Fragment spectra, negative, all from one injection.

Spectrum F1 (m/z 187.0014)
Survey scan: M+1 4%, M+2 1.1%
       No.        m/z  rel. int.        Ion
         1     78.959        854     O3P-
         2     96.969       1000   H2O4P-
         3    115.021         28
         4    151.026         40
Interpretation: Likely formula C3H9O7P ([M-H]-, ion C3H8O7P-). RT 82 s. Collision energy 35.
Possible structures for C3H9O7P [M-H]- (probability): [(2R)-2,3,3-trihydroxypropyl] dihydrogen phosphate, O=P(O)(O)OCC(O)C(O)O, p=0.32; 1,2,3-trihydroxypropyl dihydrogen phosphate, O=P(O)(O)OC(O)C(O)CO, p=0.11; 2,2,3-trihydroxypropyl dihydrogen phosphate, O=P(O)(O)OCC(O)(O)CO, p=0.06; CC(O)C(O)(O)OP(=O)(O)O (in silico), p=0.03; none of these, p=0.48

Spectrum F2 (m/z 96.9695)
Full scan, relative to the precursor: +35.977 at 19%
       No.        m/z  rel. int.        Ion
         1     78.959       1000     O3P-
         2     79.957         76
         3     96.969         78 H2O4P- precursor
Interpretation: The ion is H2O4P-. May be an in-source fragment. RT 83 s. Collision energy 35.

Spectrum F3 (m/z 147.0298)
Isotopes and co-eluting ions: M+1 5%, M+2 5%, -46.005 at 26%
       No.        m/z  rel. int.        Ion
         1     57.034        118   C3H5O-
         2     59.013        271  C2H3O2-
         3     61.988         66
         4     71.014         65  C3H3O2-
         5     71.018         48
         6     75.008         86  C2H3O3-
         7     78.959        285
         8     85.029         90  C4H5O2-
         9     89.024       1000  C3H5O3-
        10    101.024         78  C4H5O3-
        11    110.985        116
        12    129.019         70  C5H5O4-
Interpretation: The ion is C5H7O5-. RT 84 s. Collision energy 35.

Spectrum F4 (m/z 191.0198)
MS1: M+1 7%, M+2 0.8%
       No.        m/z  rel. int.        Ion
         1     57.034        141   C3H5O-
         2     59.014        188  C2H3O2-
         3     67.019         32   C4H3O-
         4     71.014        256  C3H3O2-
         5     72.993         31   C2HO3-
         6     83.014         52  C4H3O2-
         7     85.029         22  C4H5O2-
         8     87.008       1000  C3H3O3-
         9     99.009         83  C4H3O3-
        10    101.024         22  C4H5O3-
        11    111.009         30
        12    115.003        134  C4H3O4-
        13    133.014        214
Interpretation: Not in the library, but it fragments like Ascorbic acid (O=C1OC(C(O)CO)C(O)=C1O) offset by +15.9949 = +O. So [M-H]- of C6H8O7. Suggests an extra oxygen (hydroxylated or oxidized form). The formula is firmer than the structure. RT 84 s. Collision energy 35.

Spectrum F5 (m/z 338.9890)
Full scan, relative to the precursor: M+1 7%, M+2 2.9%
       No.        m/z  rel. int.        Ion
         1     78.959        512     O3P-
         2     96.969       1000   H2O4P-
         3    138.980         21
         4    149.983         29
         5    149.992         33
         6    158.925         41
         7    176.936         35
         8    241.011         72 C6H10O8P-
         9    338.988         59 C6H13O12P2- precursor
Interpretation: Likely formula C6H14O12P2 ([M-H]-, ion C6H13O12P2-). RT 84 s. Collision energy 35.
Possible structures for C6H14O12P2 [M-H]- (probability): Fosfructose, O=P(O)(O)OCC1OC(O)(COP(=O)(O)O)C(O)C1O, p=0.30; 1,6-di-O-phosphono-fructose, O=C(COP(=O)(O)O)C(O)C(O)C(O)COP(=O)(O)O, p=0.14; Fructose 2,6-bisphosphate, O=P(O)(O)OCC1OC(CO)(OP(=O)(O)O)C(O)C1O, p=0.13; none of these, p=0.43

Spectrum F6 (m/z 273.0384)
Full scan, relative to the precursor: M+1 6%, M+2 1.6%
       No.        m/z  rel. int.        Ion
         1     74.921         28
         2     78.959       1000     O3P-
         3     96.969        168   H2O4P-
         4    104.872         29
         5    110.985        494  CH4O4P-
         6    222.813         24
         7    231.253         25
         8    241.012         94 C6H10O8P-
         9    241.738         24
        10    270.989         25
        11    273.038        416 C7H14O9P- precursor
Interpretation: Likely formula C7H15O9P ([M-H]-, ion C7H14O9P-). RT 86 s. Collision energy 35.
Possible structures for C7H15O9P [M-H]- (probability): COP(=O)(O)OC1C(O)C(O)C(O)C(O)C1O, p=0.48; COP(=O)(O)OC1OC(CO)C(O)C(O)C1O, p=0.13; COP(=O)(O)OCC1OC(O)C(O)C(O)C1O, p=0.06; COC1C(O)C(O)C(O)C(O)C1OP(=O)(O)O, p=0.05; none of these, p=0.28

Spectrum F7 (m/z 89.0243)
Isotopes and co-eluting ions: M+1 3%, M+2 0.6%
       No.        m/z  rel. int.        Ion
         1     60.993          5    CHO3-
         2     71.014         36  C3H3O2-
         3     72.993          5   C2HO3-
         4     87.008         18
         5     89.024       1000 C3H5O3- precursor
Interpretation: The ion is C3H5O3-. May be an in-source fragment. RT 86 s. Collision energy 35.

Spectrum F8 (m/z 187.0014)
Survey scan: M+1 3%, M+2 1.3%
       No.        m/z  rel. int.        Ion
         1     78.959        782     O3P-
         2     96.969       1000   H2O4P-
         3    151.026         25
Interpretation: Likely formula C3H9O7P ([M-H]-, ion C3H8O7P-). RT 88 s. Collision energy 35.
Possible structures for C3H9O7P [M-H]- (probability): [(2R)-2,3,3-trihydroxypropyl] dihydrogen phosphate, O=P(O)(O)OCC(O)C(O)O, p=0.32; 1,2,3-trihydroxypropyl dihydrogen phosphate, O=P(O)(O)OC(O)C(O)CO, p=0.11; 2,2,3-trihydroxypropyl dihydrogen phosphate, O=P(O)(O)OCC(O)(O)CO, p=0.06; CC(O)C(O)(O)OP(=O)(O)O (in silico), p=0.03; none of these, p=0.48

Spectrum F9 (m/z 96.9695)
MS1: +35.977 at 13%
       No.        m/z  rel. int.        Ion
         1     78.959       1000     O3P-
         2     79.957         62
         3     96.969         73 H2O4P- precursor
Interpretation: The ion is H2O4P-. May be an in-source fragment. RT 88 s. Collision energy 35.

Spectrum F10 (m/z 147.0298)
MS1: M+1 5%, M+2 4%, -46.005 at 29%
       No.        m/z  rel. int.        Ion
         1     50.025         37
         2     51.982         40
         3     56.984         39
         4     57.034         61   C3H5O-
         5     59.014        212  C2H3O2-
         6     61.988         70
         7     71.014         34
         8     75.008         70  C2H3O3-
         9     78.959        102
        10     85.029         58  C4H5O2-
        11     89.024       1000  C3H5O3-
        12    101.024         67  C4H5O3-
        13    103.040         67  C4H7O3-
        14    129.019         90  C5H5O4-
        15    129.155         38
        16    140.904         36
Interpretation: The ion is C5H7O5-. RT 89 s. Collision energy 35.

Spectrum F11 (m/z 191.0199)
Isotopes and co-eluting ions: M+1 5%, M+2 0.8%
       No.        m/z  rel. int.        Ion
         1     57.034        148   C3H5O-
         2     58.959         28
         3     59.014        152  C2H3O2-
         4     67.019         36
         5     71.014        200  C3H3O2-
         6     75.009         35
         7     78.959         37
         8     83.014         40
         9     85.029         28
        10     87.008       1000  C3H3O3-
        11     99.009         80  C4H3O3-
        12    101.024         29
        13    102.949         27
        14    111.008         69  C5H3O3-
        15    115.004         59  C4H3O4-
        16    133.014         71  C4H5O5-
Interpretation: Likely formula C6H8O7 ([M-H]-, ion C6H7O7-). RT 89 s. Collision energy 35.
Possible structures for C6H8O7 [M-H]- (probability): O=C(O)C(=O)C(=O)C(O)C(O)CO, p=0.38; none of these, p=0.62

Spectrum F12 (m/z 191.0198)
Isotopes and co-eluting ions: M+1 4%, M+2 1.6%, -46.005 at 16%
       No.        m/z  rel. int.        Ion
         1     57.034        119   C3H5O-
         2     59.014        185  C2H3O2-
         3     70.922         40
         4     71.014        111  C3H3O2-
         5     78.959         56
         6     85.029         82  C4H5O2-
         7     87.008       1000  C3H3O3-
         8     99.008         50  C4H3O3-
         9    101.031         43
        10    102.948        160
        11    111.009        201  C5H3O3-
        12    127.902         42
        13    167.906         41
        14    181.846         44
Interpretation: The ion is C6H7O7-. RT 95 s. Collision energy 35.

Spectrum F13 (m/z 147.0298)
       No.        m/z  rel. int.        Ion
         1     57.034         72   C3H5O-
         2     59.014         88  C2H3O2-
         3     61.988        122
         4     69.975         37
         5     71.013         45  C3H3O2-
         6     78.959         58
         7     85.029         58  C4H5O2-
         8     89.024       1000  C3H5O3-
         9    101.024         68  C4H5O3-
        10    118.009         33
        11    129.019         93  C5H5O4-
Interpretation: The ion is C5H7O5-. RT 95 s. Collision energy 35.

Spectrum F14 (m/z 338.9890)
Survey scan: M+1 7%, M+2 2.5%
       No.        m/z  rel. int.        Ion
         1     78.959        556     O3P-
         2     96.969       1000   H2O4P-
         3    138.980         21
         4    158.925         41
         5    176.936         28
         6    241.012         59 C6H10O8P-
         7    338.989         57 C6H13O12P2- precursor
Interpretation: Likely formula C6H14O12P2 ([M-H]-, ion C6H13O12P2-). RT 96 s. Collision energy 35.
Possible structures for C6H14O12P2 [M-H]- (probability): Fosfructose, O=P(O)(O)OCC1OC(O)(COP(=O)(O)O)C(O)C1O, p=0.30; 1,6-di-O-phosphono-fructose, O=C(COP(=O)(O)O)C(O)C(O)C(O)COP(=O)(O)O, p=0.14; Fructose 2,6-bisphosphate, O=P(O)(O)OCC1OC(CO)(OP(=O)(O)O)C(O)C1O, p=0.13; none of these, p=0.43

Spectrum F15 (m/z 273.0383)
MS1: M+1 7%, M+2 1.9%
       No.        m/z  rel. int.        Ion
         1     67.061         35
         2     74.091         40
         3     78.959       1000     O3P-
         4     96.969        282   H2O4P-
         5     96.986         37
         6     97.045         38
         7    110.985        392  CH4O4P-
         8    241.011         82 C6H10O8P-
         9    273.038        367 C7H14O9P- precursor
Interpretation: Likely formula C7H15O9P ([M-H]-, ion C7H14O9P-). RT 96 s. Collision energy 35.
Possible structures for C7H15O9P [M-H]- (probability): COP(=O)(O)OC1C(O)C(O)C(O)C(O)C1O, p=0.14; COP(=O)(O)OC1OC(CO)C(O)C(O)C1O, p=0.07; none of these, p=0.79

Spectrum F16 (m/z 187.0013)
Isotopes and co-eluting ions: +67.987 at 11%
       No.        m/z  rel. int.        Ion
         1     78.959        926     O3P-
         2     88.988         64   C2HO4-
         3     89.024         51  C3H5O3-
         4     96.969       1000   H2O4P-
         5    108.020         81
         6    110.990         40
         7    125.097         80
         8    125.873         52
         9    130.922         45
        10    151.026        209
        11    179.167         57
Interpretation: Likely formula C3H9O7P ([M-H]-, ion C3H8O7P-). Likely class: Organic phosphoric acids and derivatives. RT 98 s. Collision energy 35.
Possible structures for C3H9O7P [M-H]- (probability): [(2R)-2,3,3-trihydroxypropyl] dihydrogen phosphate, O=P(O)(O)OCC(O)C(O)O, p=0.32; 1,2,3-trihydroxypropyl dihydrogen phosphate, O=P(O)(O)OC(O)C(O)CO, p=0.11; 2,2,3-trihydroxypropyl dihydrogen phosphate, O=P(O)(O)OCC(O)(O)CO, p=0.06; CC(O)C(O)(O)OP(=O)(O)O (in silico), p=0.03; none of these, p=0.48

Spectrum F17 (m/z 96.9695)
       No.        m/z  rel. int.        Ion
         1     78.959       1000     O3P-
         2     79.957        198
         3     96.969         63 H2O4P- precursor
Interpretation: The ion is H2O4P-. May be an in-source fragment. RT 99 s. Collision energy 35.

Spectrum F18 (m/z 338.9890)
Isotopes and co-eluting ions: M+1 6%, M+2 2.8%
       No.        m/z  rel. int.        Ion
         1     78.959        556     O3P-
         2     96.969       1000   H2O4P-
         3    138.980         34
         4    150.980         30
         5    156.865         20
         6    158.925         59
         7    176.936         38
         8    241.012         82 C6H10O8P-
         9    338.988         66 C6H13O12P2- precursor
Interpretation: Likely formula C6H14O12P2 ([M-H]-, ion C6H13O12P2-). RT 102 s. Collision energy 35.
Possible structures for C6H14O12P2 [M-H]- (probability): Fosfructose, O=P(O)(O)OCC1OC(O)(COP(=O)(O)O)C(O)C1O, p=0.30; 1,6-di-O-phosphono-fructose, O=C(COP(=O)(O)O)C(O)C(O)C(O)COP(=O)(O)O, p=0.14; Fructose 2,6-bisphosphate, O=P(O)(O)OCC1OC(CO)(OP(=O)(O)O)C(O)C1O, p=0.13; none of these, p=0.43

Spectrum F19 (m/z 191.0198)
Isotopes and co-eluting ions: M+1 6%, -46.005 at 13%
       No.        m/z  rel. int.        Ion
         1     56.943         66
         2     57.034        127   C3H5O-
         3     58.959        123
         4     61.988         93
         5     62.976         50
         6     67.019         76   C4H3O-
         7     78.953         44
         8     85.029        369  C4H5O2-
         9     87.008        789  C3H3O3-
        10    102.949        113
        11    111.008       1000  C5H3O3-
        12    129.019         90  C5H5O4-
        13    154.898         77
        14    191.020         80 C6H7O7- precursor
Interpretation: C6H8O7, seen as [M-H]-. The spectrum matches Citric acid, O=C(O)CC(O)(CC(=O)O)C(=O)O (MSI level 2). RT 105 s. Collision energy 35.

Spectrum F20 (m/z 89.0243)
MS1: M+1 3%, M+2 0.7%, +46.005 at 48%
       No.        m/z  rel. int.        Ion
         1     53.067          6
         2     56.981          6
         3     60.993         12    CHO3-
         4     71.014         38  C3H3O2-
         5     79.058          7
         6     87.009         23
         7     89.024       1000 C3H5O3- precursor
Interpretation: The ion is C3H5O3-. RT 106 s. Collision energy 35.

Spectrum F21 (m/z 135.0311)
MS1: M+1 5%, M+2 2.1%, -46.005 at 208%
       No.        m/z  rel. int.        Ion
         1     65.014        246   C3HN2-
         2     66.009         99
         3     75.009         22
         4     78.959         90
         5     89.024        448
         6     92.025       1000  C4H2N3-
         7     96.969         81
         8     99.925         26
         9    135.031        523 C5H3N4O- precursor
Interpretation: The ion is C5H3N4O-. RT 106 s. Collision energy 35.

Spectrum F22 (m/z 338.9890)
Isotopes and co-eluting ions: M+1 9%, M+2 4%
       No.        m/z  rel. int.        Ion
         1     78.959        463     O3P-
         2     96.969       1000   H2O4P-
         3    150.980         25
         4    158.925         44
         5    176.935         40
         6    241.012         68 C6H10O8P-
         7    338.988         61 C6H13O12P2- precursor
Interpretation: Likely formula C6H14O12P2 ([M-H]-, ion C6H13O12P2-). RT 107 s. Collision energy 35.
Possible structures for C6H14O12P2 [M-H]- (probability): Fosfructose, O=P(O)(O)OCC1OC(O)(COP(=O)(O)O)C(O)C1O, p=0.30; 1,6-di-O-phosphono-fructose, O=C(COP(=O)(O)O)C(O)C(O)C(O)COP(=O)(O)O, p=0.14; Fructose 2,6-bisphosphate, O=P(O)(O)OCC1OC(CO)(OP(=O)(O)O)C(O)C1O, p=0.13; none of these, p=0.43

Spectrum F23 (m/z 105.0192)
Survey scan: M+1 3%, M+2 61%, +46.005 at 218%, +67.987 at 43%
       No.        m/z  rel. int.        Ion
         1     59.014        285  C2H3O2-
         2     61.917        177
         3     75.008        704  C2H3O3-
         4     77.054        186
         5    105.019       1000 C3H5O4- precursor
Interpretation: The ion is C3H5O4-. RT 111 s. Collision energy 35.

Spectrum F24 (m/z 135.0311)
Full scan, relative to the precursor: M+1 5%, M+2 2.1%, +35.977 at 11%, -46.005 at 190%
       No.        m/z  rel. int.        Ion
         1     65.014        255   C3HN2-
         2     66.009         97
         3     75.008         21
         4     78.959        100
         5     89.024        616
         6     92.025       1000  C4H2N3-
         7     96.969         83
         8     99.925         45
         9    135.031        539 C5H3N4O- precursor
Interpretation: The ion is C5H3N4O-. RT 112 s. Collision energy 35.

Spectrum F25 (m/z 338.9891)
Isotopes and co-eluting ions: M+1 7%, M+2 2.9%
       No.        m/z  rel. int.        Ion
         1     78.959        554     O3P-
         2     94.925         20
         3     96.969       1000   H2O4P-
         4    158.925         48
         5    160.842         22
         6    176.935         42
         7    241.012         74 C6H10O8P-
         8    338.988         71 C6H13O12P2- precursor
Interpretation: Likely formula C6H14O12P2 ([M-H]-, ion C6H13O12P2-). RT 112 s. Collision energy 35.
Possible structures for C6H14O12P2 [M-H]- (probability): Fosfructose, O=P(O)(O)OCC1OC(O)(COP(=O)(O)O)C(O)C1O, p=0.30; 1,6-di-O-phosphono-fructose, O=C(COP(=O)(O)O)C(O)C(O)C(O)COP(=O)(O)O, p=0.14; Fructose 2,6-bisphosphate, O=P(O)(O)OCC1OC(CO)(OP(=O)(O)O)C(O)C1O, p=0.13; none of these, p=0.43

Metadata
Sample origin: Homo sapiens
MS platform: Thermo Fusion Tribrid Orbitrap
This injection: treatment: none (non-IBD control); clinical group: non-IBD control; material: colon biopsy; factor: Control; sample source: Biopsy
Project: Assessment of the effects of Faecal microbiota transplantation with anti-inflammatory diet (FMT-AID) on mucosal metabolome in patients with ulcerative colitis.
